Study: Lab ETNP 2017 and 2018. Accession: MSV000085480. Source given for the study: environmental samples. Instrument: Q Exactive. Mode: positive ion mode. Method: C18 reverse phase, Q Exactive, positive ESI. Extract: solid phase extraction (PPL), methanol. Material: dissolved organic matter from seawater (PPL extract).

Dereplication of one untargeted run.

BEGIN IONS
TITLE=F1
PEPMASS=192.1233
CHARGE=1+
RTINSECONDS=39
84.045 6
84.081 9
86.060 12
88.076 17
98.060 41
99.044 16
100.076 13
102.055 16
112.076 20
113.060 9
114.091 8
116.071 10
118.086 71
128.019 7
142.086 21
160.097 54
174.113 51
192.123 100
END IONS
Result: Likely formula C8H17NO4 ([M+H]+, ion C8H18NO4+). Estimated probability 0.94.
Assigned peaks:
84.045 = C4H6NO+
84.081 = C5H10N+
86.060 = C4H8NO+
88.076 = C4H10NO+
98.060 = C5H8NO+ (C3H10O3 lost)
99.044 = C5H7O2+ (C3H11NO2 lost)
100.076 = C5H10NO+ (C3H8O3 lost)
102.055 = C4H8NO2+ (C4H10O2 lost)
112.076 = C6H10NO+ (C2H8O3 lost)
113.060 = C6H9O2+ (C2H9NO2 lost)
114.091 = C6H12NO+ (C2H6O3 lost)
116.071 = C5H10NO2+ (C3H8O2 lost)
118.086 = C5H12NO2+ (C3H6O2 lost)
142.086 = C7H12NO2+ (CH6O2 lost)
160.097 = C7H14NO3+ (CH4O lost)
174.113 = C8H16NO3+ (H2O lost)
192.123 = C8H18NO4+ (precursor)

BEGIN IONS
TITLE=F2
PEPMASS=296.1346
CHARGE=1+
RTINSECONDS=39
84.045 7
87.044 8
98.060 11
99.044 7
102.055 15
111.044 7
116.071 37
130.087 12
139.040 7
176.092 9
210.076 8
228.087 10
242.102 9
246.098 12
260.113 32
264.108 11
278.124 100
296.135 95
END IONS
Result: Likely formula C11H21NO8 ([M+H]+, ion C11H22NO8+). Estimated probability 0.96.
Assigned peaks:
84.045 = C4H6NO+
87.044 = C4H7O2+
98.060 = C5H8NO+
99.044 = C5H7O2+
102.055 = C4H8NO2+
111.044 = C6H7O2+
116.071 = C5H10NO2+
130.087 = C6H12NO2+
139.040 = C7H7O3+
176.092 = C7H14NO4+
210.076 = C10H12NO4+ (CH10O4 lost)
228.087 = C10H14NO5+ (CH8O3 lost)
242.102 = C11H16NO5+ (3 H2O lost)
246.098 = C10H16NO6+ (CH6O2 lost)
260.113 = C11H18NO6+ (2 H2O lost)
264.108 = C10H18NO7+ (CH4O lost)
278.124 = C11H20NO7+ (H2O lost)
296.135 = C11H22NO8+ (precursor)

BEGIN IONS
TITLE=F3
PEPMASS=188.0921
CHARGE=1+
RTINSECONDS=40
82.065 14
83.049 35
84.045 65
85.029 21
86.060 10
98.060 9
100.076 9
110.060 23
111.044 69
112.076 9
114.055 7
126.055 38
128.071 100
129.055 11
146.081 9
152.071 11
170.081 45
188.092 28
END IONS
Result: Composition C8H14NO4+; not identified further. Likely class: Organooxygen compounds. Estimated probability 1.00.
Assigned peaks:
82.065 = C5H8N+
83.049 = C5H7O+
84.045 = C4H6NO+
85.029 = C4H5O2+
86.060 = C4H8NO+
98.060 = C5H8NO+ (C3H6O3 lost)
100.076 = C5H10NO+ (C3H4O3 lost)
110.060 = C6H8NO+ (C2H6O3 lost)
111.044 = C6H7O2+ (C2H7NO2 lost)
112.076 = C6H10NO+ (C2H4O3 lost)
114.055 = C5H8NO2+ (C3H6O2 lost)
126.055 = C6H8NO2+ (C2H6O2 lost)
128.071 = C6H10NO2+ (C2H4O2 lost)
129.055 = C6H9O3+ (C2H5NO lost)
146.081 = C6H12NO3+ (C2H2O lost)
152.071 = C8H10NO2+ (2 H2O lost)
170.081 = C8H12NO3+ (H2O lost)
188.092 = C8H14NO4+ (precursor)

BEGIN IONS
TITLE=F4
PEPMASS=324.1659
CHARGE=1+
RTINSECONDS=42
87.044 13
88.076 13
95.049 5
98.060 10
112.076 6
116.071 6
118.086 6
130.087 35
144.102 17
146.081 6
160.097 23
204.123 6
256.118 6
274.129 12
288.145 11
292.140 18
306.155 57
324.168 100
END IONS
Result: Likely formula C13H25NO8 ([M+H]+, ion C13H26NO8+). Estimated probability 0.88.
Assigned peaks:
87.044 = C4H7O2+
88.076 = C4H10NO+
95.049 = C6H7O+
98.060 = C5H8NO+
112.076 = C6H10NO+
116.071 = C5H10NO2+
118.086 = C5H12NO2+
130.087 = C6H12NO2+
144.102 = C7H14NO2+
146.081 = C6H12NO3+
160.097 = C7H14NO3+
204.123 = C9H18NO4+
256.118 = C12H18NO5+ (CH8O3 lost)
274.129 = C12H20NO6+ (CH6O2 lost)
288.145 = C13H22NO6+ (2 H2O lost)
292.140 = C12H22NO7+ (CH4O lost)
306.155 = C13H24NO7+ (H2O lost)
324.168 = C13H26NO8+ (precursor)

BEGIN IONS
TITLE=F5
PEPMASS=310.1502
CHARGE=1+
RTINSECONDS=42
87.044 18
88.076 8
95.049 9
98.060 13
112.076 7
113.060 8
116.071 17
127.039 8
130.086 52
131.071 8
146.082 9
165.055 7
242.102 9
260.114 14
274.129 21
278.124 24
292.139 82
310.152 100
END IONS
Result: Composition C12H24NO8+; not identified further. Estimated probability 1.00.
Assigned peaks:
87.044 = C4H7O2+
88.076 = C4H10NO+
95.049 = C6H7O+
98.060 = C5H8NO+
112.076 = C6H10NO+
113.060 = C6H9O2+
116.071 = C5H10NO2+
127.039 = C6H7O3+
130.086 = C6H12NO2+
131.071 = C6H11O3+
146.082 = C6H12NO3+
165.055 = C9H9O3+
242.102 = C11H16NO5+ (CH8O3 lost)
260.114 = C11H18NO6+ (CH6O2 lost)
274.129 = C12H20NO6+ (2 H2O lost)
278.124 = C11H20NO7+ (CH4O lost)
292.139 = C12H22NO7+ (H2O lost)
310.152 = C12H24NO8+ (precursor)

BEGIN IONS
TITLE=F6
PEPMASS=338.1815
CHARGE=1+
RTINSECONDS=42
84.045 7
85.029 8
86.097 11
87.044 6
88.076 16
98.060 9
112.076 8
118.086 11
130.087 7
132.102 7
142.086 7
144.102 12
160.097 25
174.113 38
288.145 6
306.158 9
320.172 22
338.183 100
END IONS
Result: Ion formula probably C14H28NO8+. Estimated probability 0.80.
Assigned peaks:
84.045 = C4H6NO+
85.029 = C4H5O2+
86.097 = C5H12N+
87.044 = C4H7O2+
88.076 = C4H10NO+
98.060 = C5H8NO+
112.076 = C6H10NO+
118.086 = C5H12NO2+
130.087 = C6H12NO2+
132.102 = C6H14NO2+
142.086 = C7H12NO2+
144.102 = C7H14NO2+
160.097 = C7H14NO3+
174.113 = C8H16NO3+
288.145 = C13H22NO6+ (CH6O2 lost)
320.172 = C14H26NO7+ (H2O lost)
338.183 = C14H28NO8+ (precursor)

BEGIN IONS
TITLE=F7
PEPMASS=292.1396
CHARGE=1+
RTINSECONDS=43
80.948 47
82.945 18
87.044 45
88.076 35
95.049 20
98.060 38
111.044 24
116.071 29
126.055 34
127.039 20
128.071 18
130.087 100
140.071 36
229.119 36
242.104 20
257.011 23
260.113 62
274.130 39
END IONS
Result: Composition C12H22NO7+; not identified further. Estimated probability 0.99.
Assigned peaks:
87.044 = C4H7O2+
88.076 = C4H10NO+
95.049 = C6H7O+
98.060 = C5H8NO+
111.044 = C6H7O2+
116.071 = C5H10NO2+
126.055 = C6H8NO2+
127.039 = C6H7O3+
128.071 = C6H10NO2+
130.087 = C6H12NO2+
140.071 = C7H10NO2+
260.113 = C11H18NO6+ (CH4O lost)
274.130 = C12H20NO6+ (H2O lost)

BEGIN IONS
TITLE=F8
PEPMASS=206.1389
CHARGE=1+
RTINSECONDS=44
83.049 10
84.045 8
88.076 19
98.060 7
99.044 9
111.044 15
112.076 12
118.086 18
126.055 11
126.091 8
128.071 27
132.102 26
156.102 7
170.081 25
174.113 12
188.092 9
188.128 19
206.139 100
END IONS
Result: Composition C9H20NO4+; not identified further. Estimated probability 1.00.
Assigned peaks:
83.049 = C5H7O+
84.045 = C4H6NO+
88.076 = C4H10NO+
98.060 = C5H8NO+
99.044 = C5H7O2+
111.044 = C6H7O2+ (C3H13NO2 lost)
112.076 = C6H10NO+ (C3H10O3 lost)
118.086 = C5H12NO2+ (C4H8O2 lost)
126.055 = C6H8NO2+ (C3H12O2 lost)
126.091 = C7H12NO+ (C2H8O3 lost)
128.071 = C6H10NO2+ (C3H10O2 lost)
132.102 = C6H14NO2+ (C3H6O2 lost)
156.102 = C8H14NO2+ (CH6O2 lost)
174.113 = C8H16NO3+ (CH4O lost)
188.128 = C9H18NO3+ (H2O lost)
206.139 = C9H20NO4+ (precursor)

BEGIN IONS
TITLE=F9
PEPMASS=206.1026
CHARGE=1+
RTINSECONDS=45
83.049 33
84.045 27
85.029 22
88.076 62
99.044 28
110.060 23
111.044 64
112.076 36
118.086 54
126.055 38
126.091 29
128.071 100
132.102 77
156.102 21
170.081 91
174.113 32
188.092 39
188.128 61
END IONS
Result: Likely formula C8H15NO5 ([M+H]+, ion C8H16NO5+). Estimated probability 0.93.
Assigned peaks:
83.049 = C5H7O+
84.045 = C4H6NO+
85.029 = C4H5O2+
88.076 = C4H10NO+
99.044 = C5H7O2+
110.060 = C6H8NO+ (C2H8O4 lost)
111.044 = C6H7O2+ (C2H9NO3 lost)
112.076 = C6H10NO+ (C2H6O4 lost)
118.086 = C5H12NO2+ (C3H4O3 lost)
126.055 = C6H8NO2+ (C2H8O3 lost)
126.091 = C7H12NO+ (CH4O4 lost)
128.071 = C6H10NO2+ (C2H6O3 lost)
132.102 = C6H14NO2+ (C2H2O3 lost)
170.081 = C8H12NO3+ (2 H2O lost)
188.092 = C8H14NO4+ (H2O lost)

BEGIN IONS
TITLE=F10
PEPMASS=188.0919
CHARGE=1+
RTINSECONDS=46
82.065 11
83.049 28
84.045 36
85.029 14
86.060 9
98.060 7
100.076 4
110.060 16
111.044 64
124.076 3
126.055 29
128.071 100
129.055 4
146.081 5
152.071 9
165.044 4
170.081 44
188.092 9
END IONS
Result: Composition C8H14NO4+; not identified further. Likely class: Organooxygen compounds. Estimated probability 1.00.
Assigned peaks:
82.065 = C5H8N+
83.049 = C5H7O+
84.045 = C4H6NO+
85.029 = C4H5O2+
86.060 = C4H8NO+
98.060 = C5H8NO+ (C3H6O3 lost)
100.076 = C5H10NO+ (C3H4O3 lost)
110.060 = C6H8NO+ (C2H6O3 lost)
111.044 = C6H7O2+ (C2H7NO2 lost)
126.055 = C6H8NO2+ (C2H6O2 lost)
128.071 = C6H10NO2+ (C2H4O2 lost)
129.055 = C6H9O3+ (C2H5NO lost)
146.081 = C6H12NO3+ (C2H2O lost)
152.071 = C8H10NO2+ (2 H2O lost)
170.081 = C8H12NO3+ (H2O lost)
188.092 = C8H14NO4+ (precursor)

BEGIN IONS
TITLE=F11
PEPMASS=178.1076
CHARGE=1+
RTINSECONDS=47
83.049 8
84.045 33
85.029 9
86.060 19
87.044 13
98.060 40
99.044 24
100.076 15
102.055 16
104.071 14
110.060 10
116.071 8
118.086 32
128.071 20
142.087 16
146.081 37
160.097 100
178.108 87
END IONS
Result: Composition C7H16NO4+; not identified further. Estimated probability 1.00.
Assigned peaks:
83.049 = C5H7O+ (C2H9NO3 lost)
84.045 = C4H6NO+ (C3H10O3 lost)
85.029 = C4H5O2+ (C3H11NO2 lost)
86.060 = C4H8NO+ (C3H8O3 lost)
87.044 = C4H7O2+ (C3H9NO2 lost)
98.060 = C5H8NO+ (C2H8O3 lost)
99.044 = C5H7O2+ (C2H9NO2 lost)
100.076 = C5H10NO+ (C2H6O3 lost)
102.055 = C4H8NO2+ (C3H8O2 lost)
104.071 = C4H10NO2+ (C3H6O2 lost)
110.060 = C6H8NO+ (CH8O3 lost)
116.071 = C5H10NO2+ (C2H6O2 lost)
118.086 = C5H12NO2+ (C2H4O2 lost)
128.071 = C6H10NO2+ (CH6O2 lost)
142.087 = C7H12NO2+ (2 H2O lost)
146.081 = C6H12NO3+ (CH4O lost)
160.097 = C7H14NO3+ (H2O lost)
178.108 = C7H16NO4+ (precursor)

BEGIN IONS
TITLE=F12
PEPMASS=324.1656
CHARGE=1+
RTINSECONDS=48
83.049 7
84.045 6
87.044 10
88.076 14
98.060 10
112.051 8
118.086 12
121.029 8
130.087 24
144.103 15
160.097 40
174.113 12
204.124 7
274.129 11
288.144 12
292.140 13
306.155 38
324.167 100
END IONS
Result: Likely formula C13H25NO8 ([M+H]+, ion C13H26NO8+). Estimated probability 0.86.
Assigned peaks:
83.049 = C5H7O+
84.045 = C4H6NO+
87.044 = C4H7O2+
88.076 = C4H10NO+
98.060 = C5H8NO+
118.086 = C5H12NO2+
121.029 = C7H5O2+
130.087 = C6H12NO2+
144.103 = C7H14NO2+
160.097 = C7H14NO3+
174.113 = C8H16NO3+
204.124 = C9H18NO4+
274.129 = C12H20NO6+ (CH6O2 lost)
288.144 = C13H22NO6+ (2 H2O lost)
292.140 = C12H22NO7+ (CH4O lost)
306.155 = C13H24NO7+ (H2O lost)
324.167 = C13H26NO8+ (precursor)
